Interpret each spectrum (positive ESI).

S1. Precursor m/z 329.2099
strong (>30%): 329.210 [C21H29O3+ (precursor)]
medium (5-30%): 139.038 [C7H7O3+] 177.054 [C10H9O3+] 179.069 [C10H11O3+] 205.086 [C12H13O3+] 327.194
weak (<5%): 95.085 [C7H11+] 109.100 [C8H13+] 153.053 [C8H9O3+] 191.180
Assignment: Composition C21H29O3+; not identified further. Eluted at 717 s.

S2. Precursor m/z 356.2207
strong (>30%): 164.033 [C8H6NO3+] 165.041 356.221 [C22H30NO3+ (precursor)]
medium (5-30%): 166.048
weak (<5%): 95.085 119.036 167.052 169.049 191.178
Assignment: Composition C22H30NO3+; not identified further. Class: Benzoxazoles. Eluted at 731 s.

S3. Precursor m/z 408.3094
strong (>30%): 95.085 [C7H11+] 390.300 [C24H40NO3+ (H2O lost)] 408.310 [C24H42NO4+ (precursor)]
medium (5-30%): 81.070 [C6H9+] 83.085 [C6H11+] 93.070 [C7H9+] 107.085 [C8H11+] 109.101 [C8H13+] 119.085 [C9H11+] 121.101 123.117 [C9H15+] 135.116 137.132 [C10H17+] 149.132 [C11H17+] 163.148 [C12H19+] 191.179 222.112 [C12H16NO3+] 247.242 [C18H31+] 275.235 [C19H31O+] 310.201 [C17H28NO4+ (C7H14 lost)] 391.303
weak (<5%): 116.070 [C5H10NO2+]
Assignment: C24H42NO4+; most likely C24H41NO4 as [M+H]+. No structure assigned. Eluted at 733 s.

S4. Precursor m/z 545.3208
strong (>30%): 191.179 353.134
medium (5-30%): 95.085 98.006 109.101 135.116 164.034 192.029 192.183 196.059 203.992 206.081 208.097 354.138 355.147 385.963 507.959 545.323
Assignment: Unknown. Eluted at 742 s.

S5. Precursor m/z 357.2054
strong (>30%): 164.034 165.042 169.049 [C8H9O4+] 189.163 [C14H21+] 191.179
medium (5-30%): 95.086 [C7H11+] 107.086 [C8H11+] 109.101 [C8H13+] 119.085 [C9H11+] 121.101 123.043 [C7H7O2+] 133.100 [C10H13+] 135.115 141.054 [C7H9O3+] 163.038 [C9H7O3+] 163.147 [C12H19+] 166.049 168.042 170.056 197.080 [C10H13O4+] 341.210 357.209 [C22H29O4+ (precursor)]
Assignment: C22H29O4+; most likely C22H28O4 as [M+H]+. No structure assigned. Eluted at 752 s.
Ranked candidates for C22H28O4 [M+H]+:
- C=C1CCCC23OC4=C(CC2(C)C(C)CCC13C)C(=O)C(OC)=CC4=O, p=0.19
- C=C1CCCC2C1(C)CCC1(C)OC3=C(CC21C)C(=O)C(OC)=CC3=O, p=0.08
- Neodactyloquinone, C=C1CCCC2C1(C)CCC1(C)CC3=C(OC21C)C(=O)C=C(OC)C3=O, p=0.07
- COC1=CC(=O)C2=C(CC3(C)C(C)CCC45CC4(C)CCCC35O2)C1=O, p=0.06
- other, p=0.60

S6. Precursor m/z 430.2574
strong (>30%): 95.085 [C7H11+] 166.049 [C8H8NO3+] 191.178 238.070 [C11H12NO5+] 428.243 430.258 [C25H36NO5+ (precursor)]
medium (5-30%): 81.070 [C6H9+] 93.070 [C7H9+] 107.085 [C8H11+] 109.101 [C8H13+] 121.101 135.116 164.033 [C8H6NO3+] 177.163 [C13H21+] 204.066 [C11H10NO3+] 220.059 [C11H10NO4+] 222.075 [C11H12NO4+] 237.037 239.073 240.086 [C11H14NO5+] 396.218 [C24H30NO4+ (CH6O lost)] 427.210
Assignment: C25H36NO5+; most likely C25H35NO5 as [M+H]+. No structure assigned. Eluted at 753 s.
Ranked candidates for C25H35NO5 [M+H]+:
- CC1=CCCC2C1(C)CCC(C)C2(C)CC1=C(O)C(=O)C=C(NCC(C)C(=O)O)C1=O (in silico), p=0.12
- other, p=0.88

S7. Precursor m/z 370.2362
strong (>30%): 179.057 370.238 [C23H32NO3+ (precursor)]
medium (5-30%): 95.086 [C7H11+] 178.050 [C9H8NO3+] 180.065 [C9H10NO3+] 182.048 183.065
weak (<5%): 119.085 [C9H11+]
Assignment: C23H32NO3+; most likely C23H31NO3 as [M+H]+. No structure assigned. Class: Benzoxazoles. Eluted at 759 s.

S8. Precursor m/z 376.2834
strong (>30%): 116.070 [C5H10NO2+] 376.284 [C23H38NO3+ (precursor)]
medium (5-30%): 70.065 [C4H8N+] 81.070 [C6H9+] 93.070 [C7H9+] 95.085 [C7H11+] 105.070 [C8H9+] 107.085 [C8H11+] 109.101 [C8H13+] 117.074 121.101 123.116 [C9H15+] 135.116 149.131 [C11H17+] 163.147 [C12H19+] 167.070 [C9H11O3+] 191.142 [C13H19O+] 243.210 [C18H27+] 261.221 [C18H29O+] 306.207 [C18H28NO3+ (C5H10 lost)] 374.241
weak (<5%): 119.085 [C9H11+]
Assignment: C23H38NO3+; most likely C23H37NO3 as [M+H]+. No structure assigned. Eluted at 769 s.

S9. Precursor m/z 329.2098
strong (>30%): 139.038 [C7H7O3+] 177.054 [C10H9O3+] 329.210 [C21H29O3+ (precursor)]
medium (5-30%): 95.085 [C7H11+] 97.101 [C7H13+] 109.101 [C8H13+] 163.038 [C9H7O3+] 178.058 191.070 [C11H11O3+] 205.085 [C12H13O3+] 231.101 [C14H15O3+ (C7H14 lost)] 233.116 [C14H17O3+ (C7H12 lost)] 247.132 [C15H19O3+ (C6H10 lost)]
weak (<5%): 81.069 [C6H9+] 123.044 131.049 145.064 [C10H9O+] 163.075 [C10H11O2+] 203.070 217.085 232.104 234.120
Assignment: Composition C21H29O3+; not identified further. Eluted at 770 s.

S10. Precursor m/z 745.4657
strong (>30%): 341.210 [C22H29O3+] 373.236 [C23H33O4+]
medium (5-30%): 137.132 [C10H17+] 181.049 [C9H9O4+] 342.214 374.240
weak (<5%): 95.084 123.116 191.178 195.064 [C10H11O4+] 209.080 223.096 237.112 249.112 344.220 375.243
Assignment: Composition C46H65O8+; not identified further. Eluted at 772 s.

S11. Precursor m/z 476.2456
strong (>30%): 95.085 [C7H11+] 191.179 284.058 [C12H14NO5S+]
medium (5-30%): 81.069 [C6H9+] 107.085 [C8H11+] 109.101 [C8H13+] 121.100 133.031 [C5H9O2S+] 135.116 153.042 192.065 [C10H10NO3+] 192.183 238.053 [C11H12NO3S+] 285.061 286.073 476.246 [C26H38NO5S+ (precursor)]
weak (<5%): 93.069 [C7H9+] 132.974 149.132 152.034 183.997 257.948
Assignment: C26H38NO5S+; most likely C26H37NO5S as [M+H]+. No structure assigned. Eluted at 806 s.
Ranked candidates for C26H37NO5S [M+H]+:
- CSCCC(NC1=CC(=O)C(O)=C(CC2(C)C(C)CCC3(C)C(C)=CCCC32)C1=O)C(=O)O (in silico), p=0.23
- other, p=0.77

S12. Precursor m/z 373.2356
strong (>30%): 95.085 [C7H11+] 181.049 [C9H9O4+] 183.064 [C9H11O4+] 373.236 [C23H33O4+ (precursor)]
medium (5-30%): 105.070 [C8H9+] 107.085 [C8H11+] 109.101 [C8H13+] 119.085 [C9H11+] 121.101 123.044 [C7H7O2+] 133.101 [C10H13+] 155.070 [C8H11O3+] 163.148 [C12H19+] 169.049 [C8H9O4+] 177.054 [C10H9O3+] 182.055 184.071 189.163 [C14H21+] 195.065 [C10H11O4+] 209.081 [C11H13O4+] 341.211 [C22H29O3+ (CH4O lost)] 371.222
Assignment: C23H33O4+; most likely C23H32O4 as [M+H]+. No structure assigned. Eluted at 810 s.

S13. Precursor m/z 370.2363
strong (>30%): 370.237 [C23H32NO3+ (precursor)]
medium (5-30%): 178.049 [C9H8NO3+] 179.057 180.064 [C9H10NO3+]
weak (<5%): 95.085 121.101 124.051 149.046 150.054 [C8H8NO2+] 151.062 161.046 165.042 181.068 368.222
Assignment: C23H32NO3+; most likely C23H31NO3 as [M+H]+. No structure assigned. Class: Benzoxazoles. Eluted at 830 s.

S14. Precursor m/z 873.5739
strong (>30%): 448.282 449.286
medium (5-30%): 134.096 [C9H12N+] 180.101 [C10H14NO2+] 426.300 427.304
weak (<5%): 156.078 181.105 202.083 287.198 428.307 450.289 873.576 [C54H78N2NaO6+ (precursor)]
Assignment: Composition C54H78N2NaO6+; not identified further. Eluted at 837 s.

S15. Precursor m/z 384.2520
strong (>30%): 193.073 384.253 [C24H34NO3+ (precursor)]
medium (5-30%): 192.065 [C10H10NO3+] 194.080 [C10H12NO3+]
weak (<5%): 123.044 [C7H7O2+] 163.062 164.070 [C9H10NO2+] 175.062 178.049 179.057 195.034 195.083
Assignment: C24H34NO3+; most likely C24H33NO3 as [M+H]+. No structure assigned. Eluted at 852 s.

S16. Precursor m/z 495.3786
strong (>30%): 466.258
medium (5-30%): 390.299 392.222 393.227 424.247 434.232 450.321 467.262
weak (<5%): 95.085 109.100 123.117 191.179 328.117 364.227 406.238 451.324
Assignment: Not annotated. Eluted at 859 s.

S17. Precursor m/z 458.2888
strong (>30%): 95.085 [C7H11+] 191.179 222.112 [C12H16NO3+] 266.102 [C13H16NO5+] 458.290 [C27H40NO5+ (precursor)]
medium (5-30%): 81.070 [C6H9+] 93.070 [C7H9+] 107.085 [C8H11+] 109.101 [C8H13+] 121.101 135.116 152.034 [C7H6NO3+] 153.041 220.097 [C12H14NO3+] 223.115 267.105 268.117 [C13H18NO5+]
weak (<5%): 96.089 149.132 [C11H17+] 164.034 [C8H6NO3+] 192.182 269.121
Assignment: C27H40NO5+; most likely C27H39NO5 as [M+H]+. No structure assigned. Eluted at 864 s.
Ranked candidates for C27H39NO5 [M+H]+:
- CC1=CCCC2C1(C)CCC(C)C2(C)CC1=C(O)C(=O)C=C(NC(CC(C)C)C(=O)O)C1=O (in silico), p=0.12
- other, p=0.88

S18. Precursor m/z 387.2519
strong (>30%): 195.065 [C10H11O4+] 385.235
medium (5-30%): 95.085 [C7H11+] 109.101 [C8H13+] 137.132 [C10H17+] 163.038 [C9H7O3+] 191.179 194.026 196.067 209.081 [C11H13O4+] 223.097 [C12H15O4+] 355.225 [C23H31O3+ (CH4O lost)] 387.252 [C24H35O4+ (precursor)]
Assignment: C24H35O4+; most likely C24H34O4 as [M+H]+. No structure assigned. Class: Benzene and substituted derivatives. Eluted at 887 s.
Ranked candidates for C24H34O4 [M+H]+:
- Polyfibrospongol a, C=C1CCCC2C1(C)CCC(C)C2(C)Cc1cc(C(=O)OC)cc(OC)c1O, p=0.26
- other, p=0.74

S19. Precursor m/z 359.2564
strong (>30%): 167.070 [C9H11O3+] 168.077
medium (5-30%): 95.085 [C7H11+] 107.048 [C7H7O+] 109.101 [C8H13+] 121.101 135.116 137.059 [C8H9O2+] 139.075 [C8H11O2+] 153.054 [C8H9O3+] 169.084 191.179 205.085 [C12H13O3+] 343.226 [C22H31O3+ (CH4 lost)] 357.241 359.257 [C23H35O3+ (precursor)]
weak (<5%): 81.070 [C6H9+] 93.069 107.084 [C8H11+] 124.052 166.049 207.101
Assignment: C23H35O3+; most likely C23H34O3 as [M+H]+. No structure assigned. Eluted at 895 s.
Ranked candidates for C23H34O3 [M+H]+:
- COc1cc2c(cc1OC)OC1(C)CCC3C(C)(C)CCCC3(C)C1C2, p=0.11
- other, p=0.89

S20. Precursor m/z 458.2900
strong (>30%): 70.065 [C4H8N+] 95.085 [C7H11+] 191.179 222.112 [C12H16NO3+] 266.102 [C13H16NO5+] 268.117 [C13H18NO5+] 458.289 [C27H40NO5+ (precursor)]
medium (5-30%): 81.070 [C6H9+] 85.028 [C4H5O2+] 93.070 [C7H9+] 107.085 [C8H11+] 109.101 [C8H13+] 112.086 121.100 135.117 152.033 [C7H6NO3+] 153.041 220.096 [C12H14NO3+] 267.105 268.003 456.404
Assignment: C27H40NO5+; most likely C27H39NO5 as [M+H]+. No structure assigned. Eluted at 895 s.
Ranked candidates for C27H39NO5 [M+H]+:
- CC1=CCCC2C1(C)CCC(C)C2(C)CC1=C(O)C(=O)C=C(NC(CC(C)C)C(=O)O)C1=O (in silico), p=0.12
- other, p=0.88

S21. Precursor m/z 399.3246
strong (>30%): 173.096 [C12H13O+] 191.106 [C12H15O2+] 210.040 399.326 [C27H43O2+ (precursor)]
medium (5-30%): 95.085 [C7H11+] 109.101 [C8H13+] 135.116 145.100 [C11H13+] 164.034 166.050 174.100 175.111 [C12H15O+] 187.112 [C13H15O+] 191.179 192.109 206.080 207.088 208.095 212.054 381.315 [C27H41O+ (H2O lost)] 382.318 397.309
Assignment: C27H43O2+; most likely C27H42O2 as [M+H]+. No structure assigned. Class: Steroids and steroid derivatives. Eluted at 901 s.
Ranked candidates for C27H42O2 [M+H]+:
- CC(C)CCCC(C)C1CCC2C3=C(CCC21C)C1(C)CCC(O)CC1=CC3=O, p=0.11
- CC1=C(C=CC2=CCCC3(C)C2CCC3C(C)CCCC(C)C)CC(O)CC1=O, p=0.03
- other, p=0.86

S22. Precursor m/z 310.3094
strong (>30%): 310.310 [C20H40NO+ (precursor)]
medium (5-30%): 69.070 [C5H9+] 83.085 [C6H11+] 95.085 [C7H11+] 97.101 [C7H13+] 109.101 [C8H13+] 121.102 275.273 [C20H35+ (H2O + NH3 lost)] 293.284 [C20H37O+ (NH3 lost)]
Assignment: Composition C20H40NO+; not identified further. Eluted at 931 s.

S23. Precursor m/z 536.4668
strong (>30%): 85.028 [C4H5O2+] 536.468 [C33H62NO4+ (precursor)]
medium (5-30%): 144.102 [C7H14NO2+] 504.310 505.315 533.251
Assignment: Composition C33H62NO4+; not identified further. Class: Fatty Acyls. Eluted at 988 s.

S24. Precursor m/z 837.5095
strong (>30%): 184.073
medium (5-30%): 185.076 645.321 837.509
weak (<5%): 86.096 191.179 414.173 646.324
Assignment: No annotation. Eluted at 1060 s.

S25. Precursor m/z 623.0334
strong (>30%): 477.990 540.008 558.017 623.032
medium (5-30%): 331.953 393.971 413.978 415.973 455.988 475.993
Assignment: Not annotated. Eluted at 1406 s.

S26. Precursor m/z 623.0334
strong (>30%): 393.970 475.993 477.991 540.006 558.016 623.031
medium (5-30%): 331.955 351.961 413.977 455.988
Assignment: No confident match or formula. Eluted at 1438 s.

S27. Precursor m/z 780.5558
strong (>30%): 184.073 [C5H15NO4P+]
medium (5-30%): 86.096 [C5H12N+] 146.982 185.076 780.555 [C44H79NO8P+ (precursor)]
weak (<5%): 125.000 168.079 575.504 776.615 777.621 778.633
Assignment: C44H79NO8P+; most likely C44H78NO8P as [M+H]+. No structure assigned. Class: Glycerophospholipids. Eluted at 1495 s.

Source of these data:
Organism or sample type: Dactylospongia (sponge)
Study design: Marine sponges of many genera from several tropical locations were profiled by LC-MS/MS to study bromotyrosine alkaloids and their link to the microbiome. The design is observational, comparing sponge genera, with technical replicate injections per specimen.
This injection: method: C18 reversed phase, positive ESI, Bruker ImpactII Qq-TOF; material: frozen sponge tissue; extract: dichloromethane-methanol (1:1); setting: Solomon Islands
Project: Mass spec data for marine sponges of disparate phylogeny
